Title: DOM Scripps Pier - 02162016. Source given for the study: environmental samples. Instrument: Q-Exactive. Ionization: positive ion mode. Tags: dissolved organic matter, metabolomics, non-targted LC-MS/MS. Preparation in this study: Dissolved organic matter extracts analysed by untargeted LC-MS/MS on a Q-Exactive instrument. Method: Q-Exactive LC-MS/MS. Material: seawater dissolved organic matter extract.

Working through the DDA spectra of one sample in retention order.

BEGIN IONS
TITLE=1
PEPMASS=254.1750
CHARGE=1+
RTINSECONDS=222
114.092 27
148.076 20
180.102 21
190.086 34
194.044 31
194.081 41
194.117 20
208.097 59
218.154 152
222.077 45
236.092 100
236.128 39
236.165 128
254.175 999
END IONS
Ion formula C14H24NO3+; adduct and structure open. Confidence 0.99.
Fragment ions: m/z 114.092 C6H12NO+ loss of C8H12O2 | m/z 180.102 C10H14NO2+ loss of C4H10O | m/z 194.117 C11H16NO2+ loss of C3H8O | m/z 218.154 C14H20NO+ loss of 2 H2O | m/z 236.165 C14H22NO2+ loss of H2O | m/z 254.175 C14H24NO3+ precursor

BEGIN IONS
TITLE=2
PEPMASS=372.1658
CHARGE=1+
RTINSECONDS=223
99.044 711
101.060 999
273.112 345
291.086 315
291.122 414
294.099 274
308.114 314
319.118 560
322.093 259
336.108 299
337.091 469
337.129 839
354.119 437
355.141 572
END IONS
Ion formula C17H26NO8+; adduct and structure open. Confidence 1.00.
Fragment ions: m/z 99.044 C5H7O2+ | m/z 101.060 C5H9O2+ | m/z 273.112 C16H17O4+ loss of CH9NO4 | m/z 291.086 C15H15O6+ loss of C2H11NO2 | m/z 308.114 C15H18NO6+ loss of C2H8O2 | m/z 319.118 C17H19O6+ loss of 2 H2O + NH3 | m/z 337.129 C17H21O7+ loss of H2O + NH3 | m/z 355.141 C17H23O8+ loss of NH3

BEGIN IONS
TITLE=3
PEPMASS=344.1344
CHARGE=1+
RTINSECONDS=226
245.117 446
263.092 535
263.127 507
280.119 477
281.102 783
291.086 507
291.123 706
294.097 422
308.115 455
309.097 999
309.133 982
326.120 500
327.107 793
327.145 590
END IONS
Ion formula C15H22NO8+; adduct and structure open. Confidence 0.99.
Fragment ions: m/z 263.092 C14H15O5+ loss of CH7NO3 | m/z 280.119 C14H18NO5+ loss of CH2O2 + H2O | m/z 281.102 C14H17O6+ loss of CH5NO2 | m/z 291.086 C15H15O6+ loss of 2 H2O + NH3 | m/z 294.097 C14H16NO6+ loss of CH6O2 | m/z 309.097 C15H17O7+ loss of H2O + NH3 | m/z 327.107 C15H19O8+ loss of NH3

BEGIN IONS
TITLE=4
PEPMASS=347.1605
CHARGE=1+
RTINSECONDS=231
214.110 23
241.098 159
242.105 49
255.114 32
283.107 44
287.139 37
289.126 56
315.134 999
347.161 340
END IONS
Ion formula C18H23N2O5+; adduct and structure open. Confidence 1.00.
Fragment ions: m/z 241.098 C14H13N2O2+ loss of C4H10O3 | m/z 283.107 C16H15N2O3+ loss of C2H8O2 | m/z 315.134 C17H19N2O4+ loss of CH4O | m/z 347.161 C18H23N2O5+ precursor

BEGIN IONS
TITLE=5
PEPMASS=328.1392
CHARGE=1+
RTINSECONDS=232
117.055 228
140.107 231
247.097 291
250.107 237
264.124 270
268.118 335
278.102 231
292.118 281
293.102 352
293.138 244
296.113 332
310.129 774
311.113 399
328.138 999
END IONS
Ion formula C15H22NO7+; adduct and structure open. Confidence 0.97.
Fragment ions: m/z 117.055 C5H9O3+ | m/z 140.107 C8H14NO+ loss of C7H8O6 | m/z 247.097 C14H15O4+ loss of CH7NO3 | m/z 264.124 C14H18NO4+ loss of CH2O2 + H2O | m/z 268.118 C13H18NO5+ loss of C2H4O2 | m/z 278.102 C14H16NO5+ loss of CH6O2 | m/z 292.118 C15H18NO5+ loss of 2 H2O | m/z 293.102 C15H17O6+ loss of H2O + NH3 | m/z 296.113 C14H18NO6+ loss of CH4O | m/z 310.129 C15H20NO6+ loss of H2O | m/z 311.113 C15H19O7+ loss of NH3 | m/z 328.138 C15H22NO7+ precursor

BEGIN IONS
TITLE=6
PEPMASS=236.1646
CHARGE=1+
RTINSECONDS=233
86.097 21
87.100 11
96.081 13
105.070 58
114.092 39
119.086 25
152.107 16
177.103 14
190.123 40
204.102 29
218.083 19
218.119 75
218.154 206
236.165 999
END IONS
Ion formula C14H22NO2+; adduct and structure open. Confidence 1.00.
Fragment ions: m/z 86.097 C5H12N+ loss of C9H10O2 | m/z 96.081 C6H10N+ loss of C8H12O2 | m/z 105.070 C8H9+ loss of C6H13NO2 | m/z 114.092 C6H12NO+ loss of C8H10O | m/z 119.086 C9H11+ loss of C5H11NO2 | m/z 152.107 C9H14NO+ loss of C5H8O | m/z 190.123 C12H16NO+ loss of C2H6O | m/z 218.154 C14H20NO+ loss of H2O | m/z 236.165 C14H22NO2+ precursor

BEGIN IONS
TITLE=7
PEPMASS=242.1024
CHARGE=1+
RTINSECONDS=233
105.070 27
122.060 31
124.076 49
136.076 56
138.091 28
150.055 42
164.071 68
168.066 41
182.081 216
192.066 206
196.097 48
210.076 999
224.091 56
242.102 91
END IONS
Ion C11H16NO5+, likely [M+H]+ of C11H15NO5; structure open. Confidence 0.88.
Fragment ions: m/z 124.076 C7H10NO+ loss of C4H6O4 | m/z 136.076 C8H10NO+ loss of C3H6O4 | m/z 150.055 C8H8NO2+ loss of C3H8O3 | m/z 164.071 C9H10NO2+ loss of C2H6O3 | m/z 168.066 C8H10NO3+ loss of C3H6O2 | m/z 182.081 C9H12NO3+ loss of C2H4O2 | m/z 192.066 C10H10NO3+ loss of CH6O2 | m/z 196.097 C10H14NO3+ loss of CH2O2 | m/z 210.076 C10H12NO4+ loss of CH4O | m/z 224.091 C11H14NO4+ loss of H2O | m/z 242.102 C11H16NO5+ precursor

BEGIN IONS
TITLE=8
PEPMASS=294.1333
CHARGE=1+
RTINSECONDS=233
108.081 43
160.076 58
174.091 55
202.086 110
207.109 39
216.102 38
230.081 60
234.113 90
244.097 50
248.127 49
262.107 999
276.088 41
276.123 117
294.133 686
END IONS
Ion formula C15H20NO5+; adduct and structure open. Confidence 1.00.
Fragment ions: m/z 108.081 C7H10N+ loss of C8H10O5 | m/z 160.076 C10H10NO+ loss of C5H10O4 | m/z 174.091 C11H12NO+ loss of C4H8O4 | m/z 202.086 C12H12NO2+ loss of C3H8O3 | m/z 230.081 C13H12NO3+ loss of C2H8O2 | m/z 234.113 C13H16NO3+ loss of C2H4O2 | m/z 244.097 C14H14NO3+ loss of CH6O2 | m/z 262.107 C14H16NO4+ loss of CH4O | m/z 276.123 C15H18NO4+ loss of H2O | m/z 294.133 C15H20NO5+ precursor

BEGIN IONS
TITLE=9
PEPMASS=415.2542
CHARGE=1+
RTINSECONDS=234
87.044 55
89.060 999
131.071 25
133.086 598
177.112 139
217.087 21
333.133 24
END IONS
Level 3: C18H38O10 | [M+H]+ | Nonaethylene glycol or isomer | C(COCCOCCOCCOCCOCCO)OCCOCCOCCO.
Fragment ions: m/z 87.044 C4H7O2+ | m/z 89.060 C4H9O2+ | m/z 131.071 C6H11O3+ | m/z 133.086 C6H13O3+ | m/z 177.112 C8H17O4+

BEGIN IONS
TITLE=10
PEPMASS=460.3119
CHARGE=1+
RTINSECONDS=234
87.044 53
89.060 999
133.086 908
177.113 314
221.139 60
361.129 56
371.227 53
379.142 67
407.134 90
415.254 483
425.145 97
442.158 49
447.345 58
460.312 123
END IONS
Ion C20H46NO10+, likely [M+NH4]+ of C20H42O10; structure open. Class: Organooxygen compounds. Confidence 0.95.
Fragment ions: m/z 87.044 C4H7O2+ | m/z 89.060 C4H9O2+ | m/z 133.086 C6H13O3+ | m/z 177.113 C8H17O4+ | m/z 221.139 C10H21O5+ | m/z 371.227 C16H35O9+ loss of C4H11NO | m/z 415.254 C18H39O10+ loss of C2H7N | m/z 460.312 C20H46NO10+ precursor

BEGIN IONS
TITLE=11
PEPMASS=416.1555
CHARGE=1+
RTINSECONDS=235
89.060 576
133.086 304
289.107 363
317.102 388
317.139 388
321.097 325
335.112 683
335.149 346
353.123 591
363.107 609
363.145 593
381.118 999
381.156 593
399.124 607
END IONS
Ion C18H26NO10+, likely [M+NH4]+ of C18H22O10; structure open. Confidence 0.95.
Fragment ions: m/z 89.060 C4H9O2+ | m/z 133.086 C6H13O3+ | m/z 289.107 C16H17O5+ loss of C2H9NO5 | m/z 317.102 C17H17O6+ loss of CH9NO4 | m/z 321.097 C16H17O7+ loss of C2H9NO3 | m/z 335.112 C17H19O7+ loss of CH7NO3 | m/z 353.123 C17H21O8+ loss of CH5NO2 | m/z 363.107 C18H19O8+ loss of 2 H2O + NH3 | m/z 381.118 C18H21O9+ loss of H2O + NH3

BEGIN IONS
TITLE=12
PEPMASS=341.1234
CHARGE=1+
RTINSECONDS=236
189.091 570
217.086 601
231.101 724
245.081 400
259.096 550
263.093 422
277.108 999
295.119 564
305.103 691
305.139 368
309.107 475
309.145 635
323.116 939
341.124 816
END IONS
Ion C16H21O8+, likely [M+H]+ of C16H20O8; structure open. Confidence 0.94.
Fragment ions: m/z 189.091 C12H13O2+ loss of C4H8O6 | m/z 217.086 C13H13O3+ loss of C3H8O5 | m/z 231.101 C14H15O3+ loss of C2H6O5 | m/z 245.081 C14H13O4+ loss of C2H8O4 | m/z 259.096 C15H15O4+ loss of CH6O4 | m/z 277.108 C15H17O5+ loss of CH2O2 + H2O | m/z 295.119 C15H19O6+ loss of CH2O2 | m/z 305.103 C16H17O6+ loss of 2 H2O | m/z 341.124 C16H21O8+ precursor

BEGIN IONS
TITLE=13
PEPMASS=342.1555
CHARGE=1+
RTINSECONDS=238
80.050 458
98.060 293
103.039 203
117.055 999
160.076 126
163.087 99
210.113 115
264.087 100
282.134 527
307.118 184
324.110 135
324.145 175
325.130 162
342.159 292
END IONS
Ion formula C16H24NO7+; adduct and structure open. Confidence 0.98.
Fragment ions: m/z 80.050 C5H6N+ | m/z 98.060 C5H8NO+ | m/z 103.039 C4H7O3+ | m/z 117.055 C5H9O3+ | m/z 160.076 C10H10NO+ loss of C6H14O6 | m/z 210.113 C11H16NO3+ loss of C5H8O4 | m/z 264.087 C13H14NO5+ loss of C3H10O2 | m/z 282.134 C14H20NO5+ loss of C2H4O2 | m/z 307.118 C16H19O6+ loss of H2O + NH3 | m/z 324.145 C16H22NO6+ loss of H2O | m/z 325.130 C16H21O7+ loss of NH3 | m/z 342.159 C16H24NO7+ precursor

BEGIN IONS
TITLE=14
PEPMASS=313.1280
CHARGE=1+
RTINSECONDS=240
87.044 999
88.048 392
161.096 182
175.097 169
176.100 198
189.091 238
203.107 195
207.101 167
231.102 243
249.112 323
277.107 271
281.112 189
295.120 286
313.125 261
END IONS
Ion C15H21O7+, likely [M+H]+ of C15H20O7; structure open. Confidence 0.93.
Fragment ions: m/z 87.044 C4H7O2+ | m/z 161.096 C11H13O+ loss of C4H8O6 | m/z 175.097 C8H15O4+ loss of C7H6O3 | m/z 189.091 C12H13O2+ loss of C3H8O5 | m/z 203.107 C13H15O2+ loss of C2H6O5 | m/z 207.101 C12H15O3+ loss of C3H6O4 | m/z 231.102 C14H15O3+ loss of CH6O4 | m/z 249.112 C14H17O4+ loss of CH2O2 + H2O | m/z 277.107 C15H17O5+ loss of 2 H2O

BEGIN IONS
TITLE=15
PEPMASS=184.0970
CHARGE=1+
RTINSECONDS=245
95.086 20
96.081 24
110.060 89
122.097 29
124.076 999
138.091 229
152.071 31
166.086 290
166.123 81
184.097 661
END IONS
Ion formula C9H14NO3+; adduct and structure open. Confidence 1.00.
Fragment ions: m/z 110.060 C6H8NO+ loss of C3H6O2 | m/z 124.076 C7H10NO+ loss of C2H4O2 | m/z 138.091 C8H12NO+ loss of CH2O2 | m/z 166.086 C9H12NO2+ loss of H2O | m/z 184.097 C9H14NO3+ precursor

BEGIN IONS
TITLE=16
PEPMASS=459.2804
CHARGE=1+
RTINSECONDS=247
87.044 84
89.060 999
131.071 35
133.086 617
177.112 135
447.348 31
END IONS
C20H42O11, seen as [M+H]+; assigned to decaethylene glycol, OCCOCCOCCOCCOCCOCCOCCOCCOCCOCCO. Class: Organooxygen compounds. Confidence 0.91.
Candidates for C20H42O11 [M+H]+, with the chance of each: 91% decaethylene glycol, OCCOCCOCCOCCOCCOCCOCCOCCOCCOCCO | 9% something else
Fragment ions: m/z 87.044 C4H7O2+ | m/z 89.060 C4H9O2+ | m/z 133.086 C6H13O3+ | m/z 177.112 C8H17O4+

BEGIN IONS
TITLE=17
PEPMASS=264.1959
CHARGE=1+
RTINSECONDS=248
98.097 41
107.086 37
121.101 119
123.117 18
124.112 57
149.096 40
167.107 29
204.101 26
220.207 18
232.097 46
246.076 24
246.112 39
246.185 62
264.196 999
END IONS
Ion formula C16H26NO2+; adduct and structure open. Confidence 1.00.
Fragment ions: m/z 98.097 C6H12N+ loss of C10H14O2 | m/z 107.086 C8H11+ loss of C8H15NO2 | m/z 121.101 C9H13+ loss of C7H13NO2 | m/z 123.117 C9H15+ loss of C7H11NO2 | m/z 124.112 C8H14N+ loss of C8H12O2 | m/z 149.096 C10H13O+ loss of C6H13NO | m/z 167.107 C10H15O2+ loss of C6H11N | m/z 220.207 C15H26N+ loss of CO2 | m/z 246.185 C16H24NO+ loss of H2O | m/z 264.196 C16H26NO2+ precursor

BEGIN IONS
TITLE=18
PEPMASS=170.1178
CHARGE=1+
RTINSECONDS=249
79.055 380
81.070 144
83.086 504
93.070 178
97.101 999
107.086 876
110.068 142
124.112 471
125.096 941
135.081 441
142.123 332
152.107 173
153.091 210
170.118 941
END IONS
Ion formula C9H16NO2+; adduct and structure open. Confidence 1.00.
Fragment ions: m/z 79.055 C6H7+ loss of C3H9NO2 | m/z 81.070 C6H9+ loss of C3H7NO2 | m/z 83.086 C6H11+ loss of C3H5NO2 | m/z 93.070 C7H9+ loss of C2H7NO2 | m/z 97.101 C7H13+ loss of C2H3NO2 | m/z 107.086 C8H11+ loss of CH5NO2 | m/z 124.112 C8H14N+ loss of CH2O2 | m/z 125.096 C8H13O+ loss of CH3NO | m/z 135.081 C9H11O+ loss of H2O + NH3 | m/z 142.123 C8H16NO+ loss of CO | m/z 152.107 C9H14NO+ loss of H2O | m/z 153.091 C9H13O2+ loss of NH3 | m/z 170.118 C9H16NO2+ precursor

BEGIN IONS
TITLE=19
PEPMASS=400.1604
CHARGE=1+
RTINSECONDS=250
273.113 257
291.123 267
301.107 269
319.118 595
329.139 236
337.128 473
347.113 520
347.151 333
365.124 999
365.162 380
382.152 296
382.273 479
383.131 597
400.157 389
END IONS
Ion C18H26NO9+, likely [M+NH4]+ of C18H22O9; structure open. Confidence 0.94.
Fragment ions: m/z 273.113 C16H17O4+ loss of C2H9NO5 | m/z 291.123 C16H19O5+ loss of C2H7NO4 | m/z 301.107 C17H17O5+ loss of CH9NO4 | m/z 319.118 C17H19O6+ loss of CH7NO3 | m/z 337.128 C17H21O7+ loss of CH5NO2 | m/z 347.113 C18H19O7+ loss of 2 H2O + NH3 | m/z 365.124 C18H21O8+ loss of H2O + NH3 | m/z 400.157 C18H26NO9+ precursor

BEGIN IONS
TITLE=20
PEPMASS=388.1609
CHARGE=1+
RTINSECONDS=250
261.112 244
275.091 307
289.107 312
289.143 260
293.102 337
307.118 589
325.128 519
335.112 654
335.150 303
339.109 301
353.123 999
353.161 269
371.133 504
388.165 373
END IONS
Ion C17H26NO9+, likely [M+NH4]+ of C17H22O9; structure open. Confidence 0.96.
Fragment ions: m/z 261.112 C15H17O4+ loss of C2H9NO5 | m/z 275.091 C15H15O5+ loss of C2H11NO4 | m/z 289.107 C16H17O5+ loss of CH9NO4 | m/z 293.102 C15H17O6+ loss of C2H9NO3 | m/z 307.118 C16H19O6+ loss of CH7NO3 | m/z 325.128 C16H21O7+ loss of CH5NO2 | m/z 335.112 C17H19O7+ loss of 2 H2O + NH3 | m/z 339.109 C16H19O8+ loss of CH7NO | m/z 353.123 C17H21O8+ loss of H2O + NH3 | m/z 371.133 C17H23O9+ loss of NH3 | m/z 388.165 C17H26NO9+ precursor

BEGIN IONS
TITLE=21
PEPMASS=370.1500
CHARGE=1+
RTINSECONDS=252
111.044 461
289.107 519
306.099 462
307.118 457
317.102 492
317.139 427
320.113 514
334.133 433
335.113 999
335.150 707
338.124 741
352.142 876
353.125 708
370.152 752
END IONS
Ion formula C17H24NO8+; adduct and structure open. Confidence 0.99.
Fragment ions: m/z 111.044 C6H7O2+ | m/z 289.107 C16H17O5+ loss of CH7NO3 | m/z 306.099 C15H16NO6+ loss of C2H8O2 | m/z 307.118 C16H19O6+ loss of CH5NO2 | m/z 317.102 C17H17O6+ loss of 2 H2O + NH3 | m/z 320.113 C16H18NO6+ loss of CH6O2 | m/z 335.113 C17H19O7+ loss of H2O + NH3 | m/z 338.124 C16H20NO7+ loss of CH4O | m/z 353.125 C17H21O8+ loss of NH3 | m/z 370.152 C17H24NO8+ precursor

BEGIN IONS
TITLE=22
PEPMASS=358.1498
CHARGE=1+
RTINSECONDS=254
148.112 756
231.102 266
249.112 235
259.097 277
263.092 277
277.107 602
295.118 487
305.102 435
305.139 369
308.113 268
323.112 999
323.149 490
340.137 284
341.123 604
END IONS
Ion formula C16H24NO8+; adduct and structure open. Confidence 1.00.
Fragment ions: m/z 231.102 C14H15O3+ loss of C2H9NO5 | m/z 249.112 C14H17O4+ loss of C2H7NO4 | m/z 259.097 C15H15O4+ loss of CH9NO4 | m/z 263.092 C14H15O5+ loss of C2H9NO3 | m/z 277.107 C15H17O5+ loss of CH7NO3 | m/z 295.118 C15H19O6+ loss of CH5NO2 | m/z 305.102 C16H17O6+ loss of 2 H2O + NH3 | m/z 308.113 C15H18NO6+ loss of CH6O2 | m/z 323.112 C16H19O7+ loss of H2O + NH3 | m/z 341.123 C16H21O8+ loss of NH3

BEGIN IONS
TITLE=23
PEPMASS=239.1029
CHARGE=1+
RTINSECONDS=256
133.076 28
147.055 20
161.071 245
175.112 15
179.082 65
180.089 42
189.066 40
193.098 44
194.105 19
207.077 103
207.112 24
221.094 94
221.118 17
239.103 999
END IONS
Ion C11H15N2O4+, likely [M+H]+ of C11H14N2O4; structure open. Confidence 0.97.
Candidates for C11H14N2O4 [M+H]+, with the chance of each: 17% 3-[5-(3-methoxy-3-oxopropyl)pyrazin-2-yl]propanoic acid, COC(=O)CCc1cnc(CCC(=O)O)cn1 | 83% something else
Fragment ions: m/z 133.076 C8H9N2+ loss of C3H6O4 | m/z 147.055 C8H7N2O+ loss of C3H8O3 | m/z 161.071 C9H9N2O+ loss of C2H6O3 | m/z 179.082 C9H11N2O2+ loss of C2H4O2 | m/z 180.089 C9H12N2O2+• | m/z 189.066 C10H9N2O2+ loss of CH6O2 | m/z 193.098 C10H13N2O2+ loss of CH2O2 | m/z 207.077 C10H11N2O3+ loss of CH4O | m/z 239.103 C11H15N2O4+ precursor

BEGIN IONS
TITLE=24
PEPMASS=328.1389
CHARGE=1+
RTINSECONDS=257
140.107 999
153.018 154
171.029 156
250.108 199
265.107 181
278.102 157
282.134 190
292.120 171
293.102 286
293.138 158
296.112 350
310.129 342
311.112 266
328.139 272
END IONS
Ion formula C15H22NO7+; adduct and structure open. Confidence 1.00.
Fragment ions: m/z 140.107 C8H14NO+ loss of C7H8O6 | m/z 153.018 C7H5O4+ loss of C8H17NO3 | m/z 171.029 C7H7O5+ loss of C8H15NO2 | m/z 250.108 C13H16NO4+ loss of C2H6O3 | m/z 265.107 C14H17O5+ loss of CH5NO2 | m/z 278.102 C14H16NO5+ loss of CH6O2 | m/z 282.134 C14H20NO5+ loss of CH2O2 | m/z 293.102 C15H17O6+ loss of H2O + NH3 | m/z 296.112 C14H18NO6+ loss of CH4O | m/z 310.129 C15H20NO6+ loss of H2O | m/z 311.112 C15H19O7+ loss of NH3 | m/z 328.139 C15H22NO7+ precursor

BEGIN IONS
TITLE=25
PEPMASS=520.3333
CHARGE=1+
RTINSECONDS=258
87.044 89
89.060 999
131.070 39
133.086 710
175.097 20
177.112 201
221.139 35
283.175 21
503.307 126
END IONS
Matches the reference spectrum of undecaethylene glycol. Formula C22H46O12, ion [M+NH4]+, structure OCCOCCOCCOCCOCCOCCOCCOCCOCCOCCOCCO. Stereochemistry is not determined.
Fragment ions: m/z 87.044 C4H7O2+ | m/z 89.060 C4H9O2+ | m/z 131.070 C6H11O3+ | m/z 133.086 C6H13O3+ | m/z 175.097 C8H15O4+ | m/z 177.112 C8H17O4+ | m/z 221.139 C10H21O5+ | m/z 503.307 C22H47O12+ loss of NH3

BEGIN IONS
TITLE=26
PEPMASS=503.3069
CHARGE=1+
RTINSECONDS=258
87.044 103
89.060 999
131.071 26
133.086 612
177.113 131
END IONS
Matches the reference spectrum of undecaethylene glycol. Formula C22H46O12, ion [M+H]+, structure OCCOCCOCCOCCOCCOCCOCCOCCOCCOCCOCCO.
Fragment ions: m/z 87.044 C4H7O2+ | m/z 89.060 C4H9O2+ | m/z 131.071 C6H11O3+ | m/z 133.086 C6H13O3+ | m/z 177.113 C8H17O4+

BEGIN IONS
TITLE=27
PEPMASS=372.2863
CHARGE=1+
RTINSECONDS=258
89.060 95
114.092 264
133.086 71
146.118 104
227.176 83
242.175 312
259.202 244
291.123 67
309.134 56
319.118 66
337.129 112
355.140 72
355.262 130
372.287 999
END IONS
Ion C19H38N3O4+, likely [M+H]+ of C19H37N3O4; structure open. Class: Fatty Acyls. Confidence 0.95.
Candidates for C19H37N3O4 [M+H]+, with the chance of each: 17% COC(=O)CCCCCNC(=O)CCCCCNC(=O)CCCCCN (in silico) | 83% something else
Fragment ions: m/z 114.092 C6H12NO+ | m/z 146.118 C7H16NO2+ | m/z 227.176 C12H23N2O2+ loss of C7H15NO2 | m/z 242.175 C13H24NO3+ loss of C6H14N2O | m/z 259.202 C13H27N2O3+ loss of C6H11NO | m/z 372.287 C19H38N3O4+ precursor

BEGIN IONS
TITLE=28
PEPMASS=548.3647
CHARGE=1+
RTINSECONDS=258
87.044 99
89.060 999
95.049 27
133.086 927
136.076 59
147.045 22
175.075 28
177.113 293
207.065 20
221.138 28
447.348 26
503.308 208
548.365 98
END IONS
Ion C24H54NO12+, likely [M+NH4]+ of C24H50O12; structure open. Confidence 0.92.
Candidates for C24H50O12 [M+NH4]+, with the chance of each: 13% CCOCCOCCOCCOCCOCCOCCOCCOCCOCCOCCOCCO (in silico) | 87% something else
Fragment ions: m/z 87.044 C4H7O2+ | m/z 89.060 C4H9O2+ | m/z 133.086 C6H13O3+ | m/z 177.113 C8H17O4+ | m/z 503.308 C22H47O12+ loss of C2H7N | m/z 548.365 C24H54NO12+ precursor

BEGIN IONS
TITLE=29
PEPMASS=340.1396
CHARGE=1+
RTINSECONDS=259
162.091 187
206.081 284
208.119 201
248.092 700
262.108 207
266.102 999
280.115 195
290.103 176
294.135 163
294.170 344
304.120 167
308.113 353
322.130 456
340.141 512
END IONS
Ion C16H22NO7+, likely [M+H]+ of C16H21NO7; structure open. Confidence 0.75.
Fragment ions: m/z 162.091 C10H12NO+ loss of C6H10O6 | m/z 206.081 C11H12NO3+ loss of C5H10O4 | m/z 208.119 C8H18NO5+ loss of C8H4O2 | m/z 248.092 C13H14NO4+ loss of C3H8O3 | m/z 262.108 C14H16NO4+ loss of C2H6O3 | m/z 266.102 C13H16NO5+ loss of C3H6O2 | m/z 290.103 C15H16NO5+ loss of CH6O2 | m/z 294.135 C15H20NO5+ loss of CH2O2 | m/z 308.113 C15H18NO6+ loss of CH4O | m/z 322.130 C16H20NO6+ loss of H2O | m/z 340.141 C16H22NO7+ precursor

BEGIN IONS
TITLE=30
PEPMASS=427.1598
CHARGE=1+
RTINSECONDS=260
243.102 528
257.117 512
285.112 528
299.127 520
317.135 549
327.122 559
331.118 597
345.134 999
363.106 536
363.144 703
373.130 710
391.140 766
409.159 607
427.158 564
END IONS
Ion C20H27O10+, likely [M+H]+ of C20H26O10; structure open. Confidence 0.94.
Fragment ions: m/z 243.102 C15H15O3+ loss of C5H12O7 | m/z 257.117 C16H17O3+ loss of C4H10O7 | m/z 285.112 C17H17O4+ loss of C3H10O6 | m/z 299.127 C18H19O4+ loss of C2H8O6 | m/z 327.122 C19H19O5+ loss of CH8O5 | m/z 331.118 C18H19O6+ loss of C2H8O4 | m/z 345.134 C19H21O6+ loss of CH6O4 | m/z 363.144 C19H23O7+ loss of CH2O2 + H2O | m/z 373.130 C20H21O7+ loss of 3 H2O | m/z 391.140 C20H23O8+ loss of 2 H2O | m/z 427.158 C20H27O10+ precursor
